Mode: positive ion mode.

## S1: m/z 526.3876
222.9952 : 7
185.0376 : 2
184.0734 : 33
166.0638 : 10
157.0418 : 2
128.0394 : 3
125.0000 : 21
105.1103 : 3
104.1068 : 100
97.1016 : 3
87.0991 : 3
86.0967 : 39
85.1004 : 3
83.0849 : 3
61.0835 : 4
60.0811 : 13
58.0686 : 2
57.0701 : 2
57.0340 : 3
Composition C26H57NO7P+; not identified further. Likely class: Glycerophospholipids. Estimated probability 1.00. Retention 3.0 min.

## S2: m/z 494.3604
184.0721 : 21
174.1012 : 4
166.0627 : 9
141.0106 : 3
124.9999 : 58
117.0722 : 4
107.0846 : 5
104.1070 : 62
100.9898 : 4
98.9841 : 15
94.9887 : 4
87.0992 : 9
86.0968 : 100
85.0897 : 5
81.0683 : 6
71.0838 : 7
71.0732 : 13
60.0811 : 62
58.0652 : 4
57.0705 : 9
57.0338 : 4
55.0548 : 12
[M+H]+ of LPC O-17:1, C25H52NO6P. Estimated probability 0.93. Retention 2.5 min.

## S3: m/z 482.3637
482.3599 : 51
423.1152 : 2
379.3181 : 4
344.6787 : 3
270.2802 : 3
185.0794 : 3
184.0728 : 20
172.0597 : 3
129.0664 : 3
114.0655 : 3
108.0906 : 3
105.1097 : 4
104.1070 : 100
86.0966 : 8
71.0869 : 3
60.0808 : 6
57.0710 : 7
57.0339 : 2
[M+H]+ of C24H52NO6P. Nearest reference: LPC O-16:0; the fit is partial. (ether lysophosphatidylcholine). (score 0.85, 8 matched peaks). Retention 3.6 min.

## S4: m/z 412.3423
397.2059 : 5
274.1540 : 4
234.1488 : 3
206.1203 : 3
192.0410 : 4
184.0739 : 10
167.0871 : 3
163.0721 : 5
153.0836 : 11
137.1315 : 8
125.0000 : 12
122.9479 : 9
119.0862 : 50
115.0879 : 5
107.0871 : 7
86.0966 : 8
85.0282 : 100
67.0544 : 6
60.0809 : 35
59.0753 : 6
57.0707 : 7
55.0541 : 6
Main product ions: 119.0862 C9H11+, 85.0282 C4H5O2+, 60.0809 C3H10N+. Composition C24H46NO4+; not identified further. Likely class: Fatty Acyls. Estimated probability 0.97. Retention 2.5 min.

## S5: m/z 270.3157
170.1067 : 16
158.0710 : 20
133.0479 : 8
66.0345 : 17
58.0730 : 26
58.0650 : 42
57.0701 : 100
Fragment formulas: 58.0650 C3H8N+, 57.0701 C4H9+. Composition C18H40N+; not identified further. Likely class: Organonitrogen compounds. Estimated probability 0.99. Retention 3.9 min.

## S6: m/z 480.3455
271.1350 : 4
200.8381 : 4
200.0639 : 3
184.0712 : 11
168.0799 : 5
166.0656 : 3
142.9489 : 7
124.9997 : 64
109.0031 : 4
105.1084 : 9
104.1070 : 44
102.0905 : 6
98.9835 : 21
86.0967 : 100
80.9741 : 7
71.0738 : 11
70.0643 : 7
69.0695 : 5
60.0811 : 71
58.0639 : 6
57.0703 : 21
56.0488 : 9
Composition C24H51NO6P+; not identified further. Likely class: Glycerophospholipids. Estimated probability 1.00. Retention 2.4 min.

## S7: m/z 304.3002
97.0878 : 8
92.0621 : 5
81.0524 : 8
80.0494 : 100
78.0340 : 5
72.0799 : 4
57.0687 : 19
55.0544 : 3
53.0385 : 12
Cetylpyridinium, CCCCCCCCCCCCCCCC[n+]1ccccc1 or a close isomer (C21H38N, [M]+). Likely class: Pyridines and derivatives. Estimated probability 1.00. Retention 3.5 min.
Candidates for C21H38N [M]+, with the chance of each: Cetylpyridinium, CCCCCCCCCCCCCCCC[n+]1ccccc1 (100%); other (0%)

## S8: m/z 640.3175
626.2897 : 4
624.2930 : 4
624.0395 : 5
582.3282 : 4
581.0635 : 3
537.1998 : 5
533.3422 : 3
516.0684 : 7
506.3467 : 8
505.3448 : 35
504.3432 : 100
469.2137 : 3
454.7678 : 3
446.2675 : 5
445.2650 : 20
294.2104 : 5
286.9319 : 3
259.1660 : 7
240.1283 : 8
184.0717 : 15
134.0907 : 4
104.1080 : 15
No annotation. Retention 3.0 min.

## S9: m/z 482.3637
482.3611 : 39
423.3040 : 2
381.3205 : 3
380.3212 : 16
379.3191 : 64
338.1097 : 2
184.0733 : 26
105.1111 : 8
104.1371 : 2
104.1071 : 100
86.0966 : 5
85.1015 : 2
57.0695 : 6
C24H52NO6P, [M+H]+: LPC O-16:0 or an isomer (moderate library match). Class: ether lysophosphatidylcholine. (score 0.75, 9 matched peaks). Retention 3.5 min.

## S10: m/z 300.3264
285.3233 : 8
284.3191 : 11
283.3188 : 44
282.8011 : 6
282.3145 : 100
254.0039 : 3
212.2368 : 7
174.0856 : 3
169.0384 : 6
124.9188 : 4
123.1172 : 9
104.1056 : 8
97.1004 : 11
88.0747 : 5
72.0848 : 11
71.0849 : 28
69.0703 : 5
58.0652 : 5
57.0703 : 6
Likely formula C19H41NO ([M+H]+, ion C19H42NO+). Estimated probability 0.93. Retention 2.6 min.

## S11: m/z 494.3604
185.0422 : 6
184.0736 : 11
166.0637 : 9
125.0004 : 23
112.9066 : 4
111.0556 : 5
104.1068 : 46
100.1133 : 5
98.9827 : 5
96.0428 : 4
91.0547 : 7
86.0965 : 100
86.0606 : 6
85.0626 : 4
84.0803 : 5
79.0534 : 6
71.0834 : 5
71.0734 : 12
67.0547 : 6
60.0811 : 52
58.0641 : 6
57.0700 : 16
Main product ions: 166.0637 C5H13NO3P+, 125.0004 C2H6O4P+, 104.1068 C5H14NO+, 86.0965 C5H12N+, 60.0811 C3H10N+, 57.0700 C4H9+. [M+H]+ of LPC O-17:1, C25H52NO6P. Estimated probability 0.91. Retention 2.5 min.

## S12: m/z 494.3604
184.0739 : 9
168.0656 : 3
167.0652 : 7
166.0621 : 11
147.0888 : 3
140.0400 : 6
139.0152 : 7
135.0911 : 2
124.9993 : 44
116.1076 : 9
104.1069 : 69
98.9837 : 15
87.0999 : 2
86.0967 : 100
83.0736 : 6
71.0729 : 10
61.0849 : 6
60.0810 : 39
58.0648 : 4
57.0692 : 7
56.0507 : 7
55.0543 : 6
[M+H]+ of LPC O-17:1, C25H52NO6P. Estimated probability 0.94. Retention 3.0 min.

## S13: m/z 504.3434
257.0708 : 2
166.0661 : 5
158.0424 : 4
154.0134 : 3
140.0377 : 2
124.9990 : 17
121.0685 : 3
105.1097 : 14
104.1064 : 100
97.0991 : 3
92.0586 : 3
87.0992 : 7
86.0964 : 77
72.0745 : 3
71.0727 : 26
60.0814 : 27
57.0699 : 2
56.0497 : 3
Assigned ions: 104.1064 C5H14NO+, 86.0964 C5H12N+, 60.0814 C3H10N+. Composition C24H52NNaO6P+; not identified further. Likely class: Glycerophospholipids. Estimated probability 0.92. Retention 2.6 min.

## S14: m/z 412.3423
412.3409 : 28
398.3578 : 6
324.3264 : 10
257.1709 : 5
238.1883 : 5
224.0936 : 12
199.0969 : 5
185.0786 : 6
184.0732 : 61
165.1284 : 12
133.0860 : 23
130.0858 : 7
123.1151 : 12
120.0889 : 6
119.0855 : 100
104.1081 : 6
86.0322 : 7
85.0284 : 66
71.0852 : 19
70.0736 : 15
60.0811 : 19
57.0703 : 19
Peaks explained: 119.0855 C9H11+, 85.0284 C4H5O2+. CAR 17:1, C24H45NO4, [M+H]+; acylcarnitine by its class-specific fragments. Retention 2.5 min.

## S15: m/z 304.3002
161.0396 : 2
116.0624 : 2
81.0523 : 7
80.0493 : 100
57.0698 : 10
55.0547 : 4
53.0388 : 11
Main product ions: 80.0493 C5H6N+, 57.0698 C4H9+, 53.0388 C4H5+. Composition C21H38N+; not identified further. Likely class: Pyridines and derivatives. Estimated probability 1.00. Retention 3.5 min.

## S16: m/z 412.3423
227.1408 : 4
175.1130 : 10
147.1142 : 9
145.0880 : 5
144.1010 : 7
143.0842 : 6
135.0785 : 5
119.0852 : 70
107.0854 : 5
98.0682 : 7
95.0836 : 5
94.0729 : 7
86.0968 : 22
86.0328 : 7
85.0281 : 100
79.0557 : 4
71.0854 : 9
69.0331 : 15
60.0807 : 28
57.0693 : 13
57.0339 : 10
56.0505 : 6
Composition C24H46NO4+; not identified further. Likely class: Fatty Acyls. Estimated probability 0.96. Retention 2.5 min.

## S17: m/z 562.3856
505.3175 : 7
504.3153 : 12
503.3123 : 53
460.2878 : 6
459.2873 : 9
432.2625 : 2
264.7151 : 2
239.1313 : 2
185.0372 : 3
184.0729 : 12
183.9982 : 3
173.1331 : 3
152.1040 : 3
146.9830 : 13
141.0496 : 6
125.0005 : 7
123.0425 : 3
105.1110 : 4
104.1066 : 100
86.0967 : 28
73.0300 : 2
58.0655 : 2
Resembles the [M+Na]+ spectrum of LPC O-18:0 (m/z 532.3737); the precursor differs by +CH2O. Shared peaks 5, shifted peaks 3. Formula C27H58NO7P, [M+Na]+. The formula is firmer than the structure. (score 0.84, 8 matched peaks). Retention 4.1 min.

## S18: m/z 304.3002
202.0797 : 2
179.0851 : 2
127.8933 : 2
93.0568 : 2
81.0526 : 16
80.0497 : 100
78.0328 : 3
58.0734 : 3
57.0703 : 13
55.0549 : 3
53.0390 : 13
Composition C21H38N+; not identified further. Likely class: Pyridines and derivatives. Estimated probability 1.00. Retention 3.4 min.

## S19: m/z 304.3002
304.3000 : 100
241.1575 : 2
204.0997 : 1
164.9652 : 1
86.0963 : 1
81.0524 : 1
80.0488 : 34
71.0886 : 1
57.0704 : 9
Cetylpyridinium, CCCCCCCCCCCCCCCC[n+]1ccccc1 or a close isomer (C21H38N, [M]+). Likely class: Pyridines and derivatives. Estimated probability 0.97. Retention 3.5 min.
Candidates for C21H38N [M]+, with the chance of each: Cetylpyridinium, CCCCCCCCCCCCCCCC[n+]1ccccc1 (97%); other (3%)

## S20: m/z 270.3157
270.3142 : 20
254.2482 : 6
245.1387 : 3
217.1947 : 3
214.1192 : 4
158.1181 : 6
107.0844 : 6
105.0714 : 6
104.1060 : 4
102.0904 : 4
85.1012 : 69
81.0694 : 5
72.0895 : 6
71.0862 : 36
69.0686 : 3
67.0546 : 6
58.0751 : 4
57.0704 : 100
Fragment formulas: 85.1012 C6H13+, 71.0862 C5H11+, 57.0704 C4H9+. Composition C18H40N+; not identified further. Likely class: Organonitrogen compounds. Estimated probability 1.00. Retention 3.9 min.

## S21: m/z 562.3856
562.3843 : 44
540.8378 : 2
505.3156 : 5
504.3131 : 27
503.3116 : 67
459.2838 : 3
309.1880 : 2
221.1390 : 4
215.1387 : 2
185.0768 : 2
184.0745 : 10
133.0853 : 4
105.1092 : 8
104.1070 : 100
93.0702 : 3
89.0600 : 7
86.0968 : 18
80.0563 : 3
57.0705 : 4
Peaks explained: 503.3116 C24H49NaO7P+, 104.1070 C5H14NO+, 86.0968 C5H12N+. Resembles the [M+Na]+ spectrum of LPC O-18:0 (m/z 532.3737); the precursor differs by +CH2O. 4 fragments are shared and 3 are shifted. Ion C27H58NNaO7P+, neutral C27H58NO7P. The link is tentative. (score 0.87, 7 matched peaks). Retention 4.1 min.

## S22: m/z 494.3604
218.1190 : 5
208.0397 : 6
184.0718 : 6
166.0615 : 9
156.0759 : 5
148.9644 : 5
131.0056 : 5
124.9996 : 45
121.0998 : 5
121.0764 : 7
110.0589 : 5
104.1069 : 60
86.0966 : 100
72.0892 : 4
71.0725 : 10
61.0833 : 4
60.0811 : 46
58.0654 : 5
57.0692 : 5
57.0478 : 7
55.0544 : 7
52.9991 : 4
[M+H]+ of LPC O-17:1, C25H52NO6P. Estimated probability 0.92. Retention 2.7 min.

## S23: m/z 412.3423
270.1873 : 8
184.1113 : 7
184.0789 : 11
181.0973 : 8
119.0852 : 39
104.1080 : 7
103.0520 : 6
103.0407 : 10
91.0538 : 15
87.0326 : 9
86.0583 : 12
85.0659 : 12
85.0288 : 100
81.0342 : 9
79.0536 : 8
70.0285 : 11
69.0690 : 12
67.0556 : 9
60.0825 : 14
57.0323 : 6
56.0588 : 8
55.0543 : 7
Composition C24H46NO4+; not identified further. Likely class: Fatty Acyls. Estimated probability 0.97. Retention 2.5 min.

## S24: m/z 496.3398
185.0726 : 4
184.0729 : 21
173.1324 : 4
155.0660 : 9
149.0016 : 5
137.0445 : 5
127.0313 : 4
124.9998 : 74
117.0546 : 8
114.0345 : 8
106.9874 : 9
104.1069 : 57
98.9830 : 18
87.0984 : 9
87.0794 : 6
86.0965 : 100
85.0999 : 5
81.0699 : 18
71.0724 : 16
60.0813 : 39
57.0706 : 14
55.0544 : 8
Tentative: LPC 16:0 (C24H50NO7P, [M+H]+). Belongs to lysophosphatidylcholine. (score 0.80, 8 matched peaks). Retention 2.5 min.

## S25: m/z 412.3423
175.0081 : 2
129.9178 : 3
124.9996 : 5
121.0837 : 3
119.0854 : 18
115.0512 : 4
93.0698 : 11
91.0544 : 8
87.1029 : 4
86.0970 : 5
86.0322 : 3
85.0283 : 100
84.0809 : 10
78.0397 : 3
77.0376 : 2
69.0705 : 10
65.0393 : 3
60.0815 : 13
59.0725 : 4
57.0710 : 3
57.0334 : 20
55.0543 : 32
Composition C24H46NO4+; not identified further. Likely class: Fatty Acyls. Estimated probability 1.00. Retention 2.4 min.

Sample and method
Source: Tunicata
MS platform: 6545 Q-TOF LC/MS
Preparation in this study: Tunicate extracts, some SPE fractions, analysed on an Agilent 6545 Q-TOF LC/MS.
Method: Agilent 6545 Q-TOF LC/MS
Material: tunicate
Dataset: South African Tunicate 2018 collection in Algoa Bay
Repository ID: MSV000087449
